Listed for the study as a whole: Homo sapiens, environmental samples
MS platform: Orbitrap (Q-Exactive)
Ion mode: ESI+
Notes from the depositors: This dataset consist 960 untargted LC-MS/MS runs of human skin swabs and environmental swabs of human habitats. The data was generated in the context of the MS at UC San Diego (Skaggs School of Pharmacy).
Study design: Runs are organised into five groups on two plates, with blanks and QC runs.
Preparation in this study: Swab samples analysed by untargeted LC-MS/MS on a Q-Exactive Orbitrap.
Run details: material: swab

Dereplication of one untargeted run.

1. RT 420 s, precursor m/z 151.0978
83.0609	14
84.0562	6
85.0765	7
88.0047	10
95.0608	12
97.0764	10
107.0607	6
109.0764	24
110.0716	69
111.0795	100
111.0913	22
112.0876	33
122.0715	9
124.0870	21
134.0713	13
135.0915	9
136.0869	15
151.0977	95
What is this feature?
Ion formula C7H11N4+; adduct and structure open.
Peak assignments: 83.0609 C4H7N2+ (loss of C3H4N2) | 84.0562 C3H6N3+ (loss of C4H5N) | 85.0765 C4H9N2+ (loss of C3H2N2) | 95.0608 C5H7N2+ (loss of C2H4N2) | 97.0764 C5H9N2+ (loss of C2H2N2) | 107.0607 C6H7N2+ (loss of CH4N2) | 109.0764 C6H9N2+ (loss of CH2N2) | 110.0716 C5H8N3+ (loss of C2H3N) | 111.0913 C6H11N2+ (loss of CN2) | 112.0876 C5H10N3+ (loss of C2HN) | 122.0715 C6H8N3+ (loss of CH3N) | 124.0870 C6H10N3+ (loss of HCN) | 134.0713 C7H8N3+ (loss of NH3) | 151.0977 C7H11N4+ (precursor)

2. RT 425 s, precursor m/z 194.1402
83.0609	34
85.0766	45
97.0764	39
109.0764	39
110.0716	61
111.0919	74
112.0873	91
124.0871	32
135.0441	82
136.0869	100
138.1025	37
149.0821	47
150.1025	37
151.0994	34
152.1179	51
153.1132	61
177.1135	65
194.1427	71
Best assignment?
Ion formula C9H16N5+; adduct and structure open.
Peak assignments: 83.0609 C4H7N2+ (loss of C5H9N3) | 85.0766 C4H9N2+ (loss of C5H7N3) | 97.0764 C5H9N2+ (loss of C4H7N3) | 109.0764 C6H9N2+ (loss of C3H7N3) | 110.0716 C5H8N3+ (loss of C4H8N2) | 111.0919 C6H11N2+ (loss of C3H5N3) | 112.0873 C5H10N3+ (loss of C4H6N2) | 124.0871 C6H10N3+ (loss of C3H6N2) | 136.0869 C7H10N3+ (loss of C2H6N2) | 138.1025 C7H12N3+ (loss of C2H4N2) | 149.0821 C7H9N4+ (loss of C2H7N) | 150.1025 C8H12N3+ (loss of CH4N2) | 152.1179 C8H14N3+ (loss of CH2N2) | 153.1132 C7H13N4+ (loss of C2H3N)

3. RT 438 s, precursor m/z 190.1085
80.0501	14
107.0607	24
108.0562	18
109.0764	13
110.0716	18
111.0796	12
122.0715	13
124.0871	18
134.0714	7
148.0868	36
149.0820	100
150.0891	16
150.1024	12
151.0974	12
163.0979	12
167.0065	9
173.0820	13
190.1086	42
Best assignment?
Ion formula C9H12N5+; adduct and structure open.
Peak assignments: 80.0501 C5H6N+ (loss of C4H6N4) | 107.0607 C6H7N2+ (loss of C3H5N3) | 108.0562 C5H6N3+ (loss of C4H6N2) | 109.0764 C6H9N2+ (loss of C3H3N3) | 110.0716 C5H8N3+ (loss of C4H4N2) | 122.0715 C6H8N3+ (loss of C3H4N2) | 124.0871 C6H10N3+ (loss of C3H2N2) | 134.0714 C7H8N3+ (loss of C2H4N2) | 148.0868 C8H10N3+ (loss of CH2N2) | 149.0820 C7H9N4+ (loss of C2H3N) | 150.1024 C8H12N3+ (loss of CN2) | 151.0974 C7H11N4+ (loss of C2HN) | 163.0979 C8H11N4+ (loss of HCN) | 173.0820 C9H9N4+ (loss of NH3) | 190.1086 C9H12N5+ (precursor)

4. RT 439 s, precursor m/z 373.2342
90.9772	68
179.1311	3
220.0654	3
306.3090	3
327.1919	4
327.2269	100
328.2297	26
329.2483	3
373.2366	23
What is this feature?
No annotation.

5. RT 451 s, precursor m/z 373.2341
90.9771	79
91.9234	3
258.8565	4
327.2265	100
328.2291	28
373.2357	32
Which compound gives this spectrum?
Unassigned.

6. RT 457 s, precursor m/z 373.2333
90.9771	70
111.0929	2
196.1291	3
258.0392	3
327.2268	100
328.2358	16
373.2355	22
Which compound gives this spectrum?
Unassigned.

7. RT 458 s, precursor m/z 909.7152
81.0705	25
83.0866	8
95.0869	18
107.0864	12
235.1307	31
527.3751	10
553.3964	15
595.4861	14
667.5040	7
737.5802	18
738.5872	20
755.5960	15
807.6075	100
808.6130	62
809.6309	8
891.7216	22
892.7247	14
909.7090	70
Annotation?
Not annotated.

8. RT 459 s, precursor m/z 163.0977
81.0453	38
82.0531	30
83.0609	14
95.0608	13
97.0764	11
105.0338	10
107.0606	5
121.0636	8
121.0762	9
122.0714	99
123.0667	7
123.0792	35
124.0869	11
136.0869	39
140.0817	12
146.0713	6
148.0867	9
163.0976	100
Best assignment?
Ion formula C8H11N4+; adduct and structure open.
Peak assignments: 81.0453 C4H5N2+ (loss of C4H6N2) | 83.0609 C4H7N2+ (loss of C4H4N2) | 95.0608 C5H7N2+ (loss of C3H4N2) | 97.0764 C5H9N2+ (loss of C3H2N2) | 107.0606 C6H7N2+ (loss of C2H4N2) | 121.0762 C7H9N2+ (loss of CH2N2) | 122.0714 C6H8N3+ (loss of C2H3N) | 124.0869 C6H10N3+ (loss of C2HN) | 136.0869 C7H10N3+ (loss of HCN) | 146.0713 C8H8N3+ (loss of NH3) | 163.0976 C8H11N4+ (precursor)

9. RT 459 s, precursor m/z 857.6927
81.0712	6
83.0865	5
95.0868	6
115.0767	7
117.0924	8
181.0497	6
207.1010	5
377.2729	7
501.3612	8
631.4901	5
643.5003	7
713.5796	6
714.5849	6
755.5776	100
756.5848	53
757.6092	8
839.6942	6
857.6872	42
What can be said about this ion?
Not annotated.

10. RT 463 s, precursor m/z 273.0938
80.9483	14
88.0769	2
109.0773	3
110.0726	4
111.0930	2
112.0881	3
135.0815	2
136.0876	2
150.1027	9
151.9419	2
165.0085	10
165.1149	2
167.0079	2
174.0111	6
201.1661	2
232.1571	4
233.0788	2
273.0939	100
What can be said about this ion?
Unassigned.

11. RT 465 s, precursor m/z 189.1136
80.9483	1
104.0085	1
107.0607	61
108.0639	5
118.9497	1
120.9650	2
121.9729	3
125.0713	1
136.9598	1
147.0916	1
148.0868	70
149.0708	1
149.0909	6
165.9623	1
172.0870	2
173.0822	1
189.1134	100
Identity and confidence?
Ion formula C10H13N4+; adduct and structure open.
Peak assignments: 107.0607 C6H7N2+ (loss of C4H6N2) | 148.0868 C8H10N3+ (loss of C2H3N) | 189.1134 C10H13N4+ (precursor)

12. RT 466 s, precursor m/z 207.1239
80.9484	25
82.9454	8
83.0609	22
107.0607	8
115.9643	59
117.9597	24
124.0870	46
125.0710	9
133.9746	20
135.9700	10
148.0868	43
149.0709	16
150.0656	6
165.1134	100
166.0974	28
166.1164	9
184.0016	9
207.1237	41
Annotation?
Ion formula C10H15N4O+; adduct and structure open.
Peak assignments: 83.0609 C4H7N2+ (loss of C6H8N2O) | 107.0607 C6H7N2+ (loss of C4H8N2O) | 124.0870 C6H10N3+ (loss of C4H5NO) | 125.0710 C6H9N2O+ (loss of C4H6N2) | 148.0868 C8H10N3+ (loss of C2H5NO) | 149.0709 C8H9N2O+ (loss of C2H6N2) | 150.0656 C7H8N3O+ (loss of C3H7N) | 165.1134 C8H13N4+ (loss of C2H2O) | 166.0974 C8H12N3O+ (loss of C2H3N) | 207.1237 C10H15N4O+ (precursor)

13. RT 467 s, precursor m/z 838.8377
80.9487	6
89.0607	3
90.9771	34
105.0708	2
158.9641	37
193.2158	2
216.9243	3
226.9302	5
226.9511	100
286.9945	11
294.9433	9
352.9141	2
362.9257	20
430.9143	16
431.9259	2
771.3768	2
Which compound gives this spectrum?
No annotation.

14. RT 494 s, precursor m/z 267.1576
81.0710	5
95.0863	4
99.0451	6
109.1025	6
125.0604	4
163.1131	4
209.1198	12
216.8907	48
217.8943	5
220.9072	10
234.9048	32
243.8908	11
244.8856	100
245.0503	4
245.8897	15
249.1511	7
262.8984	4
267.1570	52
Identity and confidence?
No annotation.

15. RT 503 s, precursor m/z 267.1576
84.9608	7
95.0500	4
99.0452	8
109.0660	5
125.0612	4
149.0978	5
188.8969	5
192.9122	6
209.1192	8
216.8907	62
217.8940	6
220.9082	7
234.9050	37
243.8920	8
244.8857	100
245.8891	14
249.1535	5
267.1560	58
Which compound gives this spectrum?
Unassigned.

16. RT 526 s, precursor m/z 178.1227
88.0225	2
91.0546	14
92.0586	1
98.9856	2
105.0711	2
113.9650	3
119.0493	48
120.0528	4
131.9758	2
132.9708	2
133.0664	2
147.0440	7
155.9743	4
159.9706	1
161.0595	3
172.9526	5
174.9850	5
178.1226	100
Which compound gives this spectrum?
Ion formula C11H16NO+; adduct and structure open.
Peak assignments: 91.0546 C7H7+ (loss of C4H9NO) | 119.0493 C8H7O+ (loss of C3H9N) | 178.1226 C11H16NO+ (precursor)

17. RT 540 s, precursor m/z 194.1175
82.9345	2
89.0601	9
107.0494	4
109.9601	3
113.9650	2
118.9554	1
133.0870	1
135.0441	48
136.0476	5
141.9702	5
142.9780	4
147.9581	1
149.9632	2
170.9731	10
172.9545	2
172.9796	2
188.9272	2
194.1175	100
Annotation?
Ion formula C11H16NO2+; adduct and structure open.
Peak assignments: 107.0494 C7H7O+ (loss of C4H9NO) | 135.0441 C8H7O2+ (loss of C3H9N) | 194.1175 C11H16NO2+ (precursor)
